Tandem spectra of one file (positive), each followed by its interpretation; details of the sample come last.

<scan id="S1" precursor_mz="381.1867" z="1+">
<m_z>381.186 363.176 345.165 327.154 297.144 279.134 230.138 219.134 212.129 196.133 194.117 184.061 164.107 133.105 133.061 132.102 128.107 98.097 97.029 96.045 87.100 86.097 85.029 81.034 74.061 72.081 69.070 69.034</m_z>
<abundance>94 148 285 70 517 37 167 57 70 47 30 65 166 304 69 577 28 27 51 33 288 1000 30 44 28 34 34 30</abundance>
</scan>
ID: Ion C15H29N2O9+, likely [M+H]+ of C15H28N2O9; structure open. Likely class: Carboxylic acids and derivatives. Retention 21 s.
Assigned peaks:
- 381.186 = C15H29N2O9+ (precursor)
- 363.176 = C15H27N2O8+ loss of H2O
- 345.165 = C15H25N2O7+ loss of 2 H2O
- 327.154 = C15H23N2O6+ loss of 3 H2O
- 297.144 = C14H21N2O5+ loss of CH8O4
- 230.138 = C11H20NO4+
- 219.134 = C9H19N2O4+
- 212.129 = C11H18NO3+
- 196.133 = C11H18NO2+
- 184.061 = C8H10NO4+
- 164.107 = C10H14NO+
- 133.061 = C4H9N2O3+
- 132.102 = C6H14NO2+
- 97.029 = C5H5O2+
- 86.097 = C5H12N+
- 81.034 = C5H5O+

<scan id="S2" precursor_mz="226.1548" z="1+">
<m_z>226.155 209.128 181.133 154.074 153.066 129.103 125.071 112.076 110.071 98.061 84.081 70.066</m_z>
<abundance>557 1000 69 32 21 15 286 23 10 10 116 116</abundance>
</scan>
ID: Ion C11H20N3O2+, likely [M+H]+ of C11H19N3O2; structure open. Likely class: Carboxylic acids and derivatives. Retention 21 s.
Assigned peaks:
- 226.155 = C11H20N3O2+ (precursor)
- 209.128 = C11H17N2O2+ loss of NH3
- 181.133 = C10H17N2O+ loss of CH3NO
- 125.071 = C6H9N2O+
- 84.081 = C5H10N+
- 70.066 = C4H8N+
Candidates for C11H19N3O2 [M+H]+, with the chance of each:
- NCCCCC1NC(=O)C2CCCN2C1=O, p=30%
- other, p=70%

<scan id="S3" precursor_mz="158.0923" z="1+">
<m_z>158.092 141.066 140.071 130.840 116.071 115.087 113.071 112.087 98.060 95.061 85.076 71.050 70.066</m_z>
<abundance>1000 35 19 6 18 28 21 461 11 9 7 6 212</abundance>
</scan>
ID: Ion C6H12N3O2+, likely [M+H]+ of C6H11N3O2; structure open. Likely class: Carboxylic acids and derivatives. Retention 20 s.
Assigned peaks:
- 158.092 = C6H12N3O2+ (precursor)
- 141.066 = C6H9N2O2+ loss of NH3
- 115.087 = C5H11N2O+ loss of HNCO
- 113.071 = C5H9N2O+ loss of CH3NO
- 112.087 = C5H10N3+ loss of CH2O2
- 70.066 = C4H8N+ loss of C2H4N2O2
Candidates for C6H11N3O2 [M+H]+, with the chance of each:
- 2-amino-5-(cyanoamino)pentanoic acid, N#CNCCCC(N)C(=O)O, p=30%
- NC1=NCCCC(C(=O)O)N1, p=23%
- 2-amino-2-(propyliminomethylimino)acetic acid, CCCN=CN=C(N)C(=O)O, p=4%
- other, p=43%

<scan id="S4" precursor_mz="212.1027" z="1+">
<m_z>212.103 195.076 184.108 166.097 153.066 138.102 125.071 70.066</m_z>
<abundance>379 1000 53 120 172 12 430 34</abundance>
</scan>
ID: Ion C9H14N3O3+, likely [M+H]+ of C9H13N3O3; structure open. Likely class: Carboxylic acids and derivatives. Retention 21 s.
Assigned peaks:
- 212.103 = C9H14N3O3+ (precursor)
- 195.076 = C9H11N2O3+ loss of NH3
- 184.108 = C8H14N3O2+ loss of CO
- 166.097 = C8H12N3O+ loss of CH2O2
- 153.066 = C7H9N2O2+ loss of C2H5NO
- 125.071 = C6H9N2O+ loss of C3H5NO2

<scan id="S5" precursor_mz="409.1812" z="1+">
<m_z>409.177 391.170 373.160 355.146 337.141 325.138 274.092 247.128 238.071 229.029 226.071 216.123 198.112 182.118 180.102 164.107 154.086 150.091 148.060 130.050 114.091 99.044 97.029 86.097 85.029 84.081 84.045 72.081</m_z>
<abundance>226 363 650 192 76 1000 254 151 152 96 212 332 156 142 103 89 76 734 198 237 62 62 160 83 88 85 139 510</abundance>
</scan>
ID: Ion C16H29N2O10+, likely [M+H]+ of C16H28N2O10; structure open. Likely class: Carboxylic acids and derivatives. Retention 19 s.
Assigned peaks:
- 391.170 = C16H27N2O9+ loss of H2O
- 373.160 = C16H25N2O8+ loss of 2 H2O
- 337.141 = C16H21N2O6+ loss of H8O4
- 274.092 = C11H16NO7+
- 216.123 = C10H18NO4+
- 198.112 = C10H16NO3+
- 182.118 = C10H16NO2+
- 180.102 = C10H14NO2+
- 164.107 = C10H14NO+
- 154.086 = C8H12NO2+
- 150.091 = C9H12NO+
- 148.060 = C5H10NO4+
- 130.050 = C5H8NO3+
- 114.091 = C6H12NO+
- 99.044 = C5H7O2+
- 97.029 = C5H5O2+
- 86.097 = C5H12N+
- 85.029 = C4H5O2+
- 84.081 = C5H10N+
- 84.045 = C4H6NO+
- 72.081 = C4H10N+
Candidates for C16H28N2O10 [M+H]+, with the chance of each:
- N-(1-deoxyfructos-1-yl)-valyl-glutamate, CC(C)C(NCC1(O)OCC(O)C(O)C1O)C(=O)NC(CCC(=O)O)C(=O)O, p=11%
- N-(1-deoxyfructos-1-yl)-isoleucyl-aspartate, CCC(C)C(NCC1(O)OCC(O)C(O)C1O)C(=O)NC(CC(=O)O)C(=O)O, p=3%
- CC(C)C(NCC(=O)C(O)C(O)C(O)CO)C(=O)NC(CCC(=O)O)C(=O)O (in silico), p=3%
- other, p=83%

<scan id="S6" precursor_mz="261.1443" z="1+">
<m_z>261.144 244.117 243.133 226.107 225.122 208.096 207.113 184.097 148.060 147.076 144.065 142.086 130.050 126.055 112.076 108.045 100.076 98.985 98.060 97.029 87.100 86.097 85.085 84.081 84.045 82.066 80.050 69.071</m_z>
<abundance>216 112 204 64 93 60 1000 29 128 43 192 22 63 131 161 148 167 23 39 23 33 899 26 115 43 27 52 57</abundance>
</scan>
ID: Ion formula C11H21N2O5+; adduct and structure open. Retention 21 s.
Assigned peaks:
- 261.144 = C11H21N2O5+ (precursor)
- 244.117 = C11H18NO5+ loss of NH3
- 243.133 = C11H19N2O4+ loss of H2O
- 226.107 = C11H16NO4+ loss of H2O + NH3
- 208.096 = C11H14NO3+ loss of 2 H2O + NH3
- 207.113 = C11H15N2O2+ loss of 3 H2O
- 148.060 = C5H10NO4+
- 147.076 = C5H11N2O3+
- 144.065 = C6H10NO3+
- 130.050 = C5H8NO3+
- 126.055 = C6H8NO2+
- 112.076 = C6H10NO+
- 108.045 = C6H6NO+
- 100.076 = C5H10NO+
- 86.097 = C5H12N+
- 84.081 = C5H10N+
- 84.045 = C4H6NO+
- 80.050 = C5H6N+
- 69.071 = C5H9+

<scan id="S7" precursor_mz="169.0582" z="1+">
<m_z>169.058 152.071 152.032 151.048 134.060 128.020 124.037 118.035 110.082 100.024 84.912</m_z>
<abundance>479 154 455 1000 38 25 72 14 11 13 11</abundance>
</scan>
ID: [M+Na]+ of C5H10N2O3: Glutamine, NC(=O)CCC(N)C(=O)O. Likely class: Carboxylic acids and derivatives. Retention 14 s.
Assigned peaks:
- 169.058 = C5H10N2NaO3+ (precursor)
- 152.032 = C5H7NNaO3+ loss of NH3
- 151.048 = C5H8N2NaO2+ loss of H2O
- 124.037 = C4H7NNaO2+ loss of CH3NO
Candidates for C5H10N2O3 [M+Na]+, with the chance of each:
- Glutamine, NC(=O)CCC(N)C(=O)O, p=93%
- other, p=7%

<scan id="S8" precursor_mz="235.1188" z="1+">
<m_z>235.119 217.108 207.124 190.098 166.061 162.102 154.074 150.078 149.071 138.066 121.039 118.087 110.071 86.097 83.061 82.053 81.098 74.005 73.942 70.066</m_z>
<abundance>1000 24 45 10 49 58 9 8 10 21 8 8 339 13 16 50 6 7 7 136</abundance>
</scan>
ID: Ion formula C11H15N4O2+; adduct and structure open. Likely class: Carboxylic acids and derivatives. Retention 20 s.
Assigned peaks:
- 235.119 = C11H15N4O2+ (precursor)
- 217.108 = C11H13N4O+ loss of H2O
- 207.124 = C10H15N4O+ loss of CO
- 166.061 = C7H8N3O2+ loss of C4H7N
- 162.102 = C9H12N3+ loss of C2H3NO2
- 138.066 = C6H8N3O+ loss of C5H7NO
- 110.071 = C5H8N3+
- 83.061 = C4H7N2+
- 70.066 = C4H8N+

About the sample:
Instrument: Orbitrap
Run type: pooled QC
Accession: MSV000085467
